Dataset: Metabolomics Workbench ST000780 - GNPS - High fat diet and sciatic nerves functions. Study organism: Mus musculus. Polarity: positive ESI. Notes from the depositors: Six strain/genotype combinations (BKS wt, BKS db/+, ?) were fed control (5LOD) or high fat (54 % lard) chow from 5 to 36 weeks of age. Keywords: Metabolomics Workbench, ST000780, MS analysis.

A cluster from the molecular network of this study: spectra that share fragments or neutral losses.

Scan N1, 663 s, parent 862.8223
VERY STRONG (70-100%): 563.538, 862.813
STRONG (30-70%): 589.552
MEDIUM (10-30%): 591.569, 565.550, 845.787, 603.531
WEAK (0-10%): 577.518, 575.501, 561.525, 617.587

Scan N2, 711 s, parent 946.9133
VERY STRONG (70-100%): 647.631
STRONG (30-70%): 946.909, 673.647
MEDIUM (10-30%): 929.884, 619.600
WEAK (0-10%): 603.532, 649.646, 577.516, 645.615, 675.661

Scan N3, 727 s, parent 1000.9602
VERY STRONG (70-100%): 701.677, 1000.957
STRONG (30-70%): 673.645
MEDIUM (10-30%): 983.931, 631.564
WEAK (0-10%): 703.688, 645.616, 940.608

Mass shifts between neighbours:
N2 vs N1: delta m/z 84.091, +C6H12
N3 vs N2: delta m/z 54.047, +C4H6

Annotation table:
N2: Likely formula C61H116O5 ([M+NH4]+, ion C61H120NO5+). Likely class: Glycerolipids.
N1: Tentative: TG O-52:2 (C55H104O5, [M+NH4]+).
N3: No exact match. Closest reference: TG O-58:2 ([M+NH4]+ 946.9161), shifted by +54.0470 (+C4H6). That gives C65H122O5 ([M+NH4]+). The formula is firmer than the structure.
